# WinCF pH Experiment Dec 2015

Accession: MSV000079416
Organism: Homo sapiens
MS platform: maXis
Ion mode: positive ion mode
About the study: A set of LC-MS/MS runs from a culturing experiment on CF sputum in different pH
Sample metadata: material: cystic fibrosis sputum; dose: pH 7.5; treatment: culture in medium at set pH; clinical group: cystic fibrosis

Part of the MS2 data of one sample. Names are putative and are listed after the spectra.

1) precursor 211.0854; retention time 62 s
211.0848 28 C13H11N2O+ (precursor)
198.0635 7
197.0698 11 C12H9N2O+
196.0988 8
196.0617 39 C12H8N2O+•
193.0805 7
183.1338 9
183.0906 34 C12H11N2+
178.0661 7
169.0737 7
168.0681 100 C11H8N2+•
165.0932 8
154.9181 7
144.0686 8
139.0536 7 C11H7+
138.0895 7
136.9286 6
121.0861 7
110.9878 8
110.0662 8
97.8893 9
92.0551 7
2) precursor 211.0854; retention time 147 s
211.0846 35 C13H11N2O+ (precursor)
197.0667 6
196.0620 42 C12H8N2O+•
194.0820 1
193.0721 4
192.0692 2
184.0942 3
183.0896 27
182.0832 8
181.0733 8
169.1001 2
169.0703 11
168.0671 100 C11H8N2+•
167.0623 4
153.0188 2
142.0490 2
140.0491 2 C10H6N+
125.0710 2
118.0530 2
117.0560 2
109.1049 2
102.0329 2
3) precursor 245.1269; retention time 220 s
228.0987 16
227.1161 10 C14H15N2O+
216.1022 10 C13H14NO2+
210.0895 7 C14H12NO+
202.0843 24 C12H12NO2+
200.1031 8
200.0707 9 C12H10NO2+
198.0955 10
185.1068 9 C12H13N2+
175.0563 14
174.0537 100 C10H8NO2+
167.0735 9
162.0538 8 C9H8NO2+
158.0620 6
156.0446 14 C10H6NO+
146.0573 8
146.0233 8
141.0013 6
130.0662 10
128.0473 7
120.0819 6
120.0434 10 C7H6NO+
4) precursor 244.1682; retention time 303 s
244.1674 78 C16H22NO+ (precursor)
185.0843 9
184.0771 8
182.0994 11
173.1165 7
173.0809 9
172.0746 25 C11H10NO+
170.9420 7
162.0017 8
160.0727 34
159.0672 100 C10H9NO+•
145.0522 7
143.0457 9
141.0012 7
138.0100 8
132.0781 6
130.0649 7 C9H8N+
127.0461 8
109.0985 8
100.0765 7
97.9954 6
93.0667 7
5) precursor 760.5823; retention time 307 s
760.5846 12 C42H83NO8P+ (precursor)
668.2033 9
656.2736 8
620.9510 8
573.8157 9
550.9526 9
453.0077 9
439.1943 8
396.1439 10
371.1878 8
366.1951 12
249.1188 10
227.1033 9 C8H20O5P+
217.0652 8 C16H9O+
187.1041 10
186.0739 8
185.0713 15
185.0379 11
184.0714 100 C5H15NO4P+
149.1314 8 C11H17+
145.0426 9
102.0509 8
6) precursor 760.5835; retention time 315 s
760.5942 11
663.2740 8
642.2983 10
597.7508 8
574.5301 10
566.9126 8
564.9642 8
529.9811 9
469.0949 10
399.8440 9
372.2571 13
280.1638 10 C16H24O4+•
247.1210 8
242.1432 8
207.1714 10
199.1756 11
187.1395 10
186.0723 12
185.0774 12
184.0709 100
137.0681 10
120.9810 9
7) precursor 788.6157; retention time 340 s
788.6224 5 C44H87NO8P+ (precursor)
786.5871 7
746.4739 4
718.0774 5
605.5540 12 C42H71NO+•
604.5451 5
513.2330 6
443.8098 5
388.2936 4 C21H43NO3P+
352.2737 4
275.1323 5
265.2481 5
250.1804 5 C15H24NO2+
225.1569 4
204.0956 6
203.1056 4 C13H15O2+
201.1161 5
185.0755 12
184.1024 7
184.0715 100 C5H15NO4P+
164.0296 4
130.0481 4
8) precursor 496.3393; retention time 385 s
494.5688 25
478.3197 7
438.3327 6 C22H49NO5P+
438.2149 8
437.1991 9
425.1974 7
383.1404 6
351.8972 7
341.2099 7 C15H34O6P+
295.2179 7
243.0134 6
239.2228 6
203.1738 6
185.0783 7
184.0722 100 C5H15NO4P+
175.1470 6 C13H19+
142.1177 7
126.0957 7
124.9990 7 C2H6O4P+
110.0683 9
105.1098 6
104.1068 15 C5H14NO+
9) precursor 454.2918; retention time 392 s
421.1693 12
365.1575 13
360.7832 15
359.2781 13
319.0287 13
315.2700 12
315.2090 15
314.2738 30
313.2713 100 C19H37O3+
311.2567 15 C19H35O3+
276.1160 12
270.2936 13
257.2384 17
213.1716 12
198.0915 13 C13H12NO+
193.1674 12
173.0512 14
167.0529 14
158.0388 14
157.0782 13
154.0829 16
149.1011 12
10) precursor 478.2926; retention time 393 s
442.8435 13
433.2280 17
415.2206 19 C21H36O6P+
376.2456 11 C22H34NO4+
339.2897 51 C21H39O3+
338.2733 36
337.2696 100
317.0046 11
308.2918 21 C20H38NO+
263.2372 18 C18H31O+
250.1785 38 C15H24NO2+
164.9219 11
147.1169 15 C11H15+
137.1324 12 C10H17+
124.0195 12
123.1157 12 C9H15+
107.0845 21 C8H11+
99.0788 12
97.1022 11
95.0896 10
94.0821 11
93.0707 11 C7H9+
11) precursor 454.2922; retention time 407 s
367.3613 3
315.2747 6
314.2753 21
313.2720 100 C19H37O3+
283.2852 5
282.2762 17 C18H36NO+
280.2947 3
264.2729 3
257.2457 3
252.1401 2
239.2355 4 C16H31O+
222.2284 2
221.2270 3
210.1853 3
198.0494 3
192.9546 4
184.0757 5 C12H10NO+
173.0182 4
155.0093 15 C3H8O5P+
109.1013 3
98.9844 3
97.1061 2
12) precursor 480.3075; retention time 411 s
342.3086 10
341.3029 47 C21H41O3+
340.2933 29
339.2873 100 C21H39O3+
309.2919 6
308.2944 10 C20H38NO+
285.2761 5 C18H37O2+
265.2480 5
247.2441 10
184.0714 12 C5H15NO4P+
173.0163 5
163.1504 7
155.0084 8
149.1326 9 C11H17+
142.0275 6
135.1161 17 C10H15+
125.0996 6
121.1021 15
111.1178 8
109.1022 10
104.1085 6
95.0873 12
13) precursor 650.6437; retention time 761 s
648.7371 5
648.6996 5
648.5643 8
647.5630 6
647.5082 4
633.6351 6
632.6274 10 C42H82NO2+
589.5335 4
588.5397 4
523.5821 4
392.3902 4
368.3900 7
292.2981 10 C20H38N+
284.2915 6
283.2823 8
282.2779 16 C18H36NO+
265.2702 29
264.2680 100 C18H34N+
253.2713 6
252.2665 15 C17H34N+
240.2261 4
211.2016 4
14) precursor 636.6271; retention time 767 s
634.6142 11
634.6035 9
634.5432 7
617.6605 10
522.5652 13
511.5590 10
495.4303 11
327.3450 7
309.1365 8
293.1654 7
283.2788 10
282.2803 24
268.2981 11 C18H38N+
268.2665 9
265.2697 21
264.2688 100 C18H34N+
262.2476 9
252.2651 11
250.2545 8
181.0950 10
132.1103 9
124.0882 7

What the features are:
1 (211.0854): C13H11N2O+; most likely C13H10N2O as [M+H]+. No structure assigned.
Candidates, with the chance of each: Pyocyanin, C[n+]1c2ccccc2nc2c([O-])cccc21 as [M+H]+: 22%; C[n+]1c2ccccc2nc2cc(O)ccc21 as [M]+: 10%; something else: 68%
2 (211.0854): Putatively Pyocyanin (C13H10N2O, [M+H]+): Cn1c2cccc(=O)c-2nc2ccccc21
3 (245.1269): Composition C14H17N2O2+; not identified further.
4 (244.1682): C16H22NO+; most likely C16H21NO as [M+H]+. No structure assigned. Class: Quinolines and derivatives. (p = 0.98).
Candidates for C16H21NO [M+H]+, with the chance of each: 2-(5-methylhexyl)-1H-quinolin-4-one, CC(C)CCCCc1cc(=O)c2ccccc2[nH]1: 21%; HHQ, CCCCCCCc1cc(=O)c2ccccc2[nH]1: 12%; something else: 67%
5 (760.5823): [M+H]+ of PC 34:1, C42H82NO8P (rule-based lipid annotation). Sum composition; the individual chains are not resolved.
6 (760.5835): PC 34:1, C42H82NO8P, [M+H]+; phosphatidylcholine by its class-specific fragments.
7 (788.6157): Lipid: PC 36:1 (C44H86NO8P, [M+H]+).
8 (496.3393): Fragments are those of a lysophosphatidylcholine. Mass fits LPC 16:0, C24H50NO7P, as [M+H]+.
9 (454.2918): LPE 16:0, C21H44NO7P, [M+H]+; lysophosphatidylethanolamine by its class-specific fragments. Branching and the place of the chain on the backbone are not determined.
10 (478.2926): lysophosphatidylethanolamine; LPE 18:2; C23H44NO7P; [M+H]+. The chain is known only by its carbons and double bonds.
11 (454.2922): Composition C21H45NO7P+; not identified further. (p = 1.00)
12 (480.3075): Composition C23H47NO7P+; not identified further. Class: Glycerophospholipids. (p = 0.97)
13 (650.6437): [M+H]+ of Cer 18:1;O2/24:0, C42H83NO3 (rule-based lipid annotation).
14 (636.6271): [M+H]+ of Cer 18:1;O2/23:0, C41H81NO3 (rule-based lipid annotation).
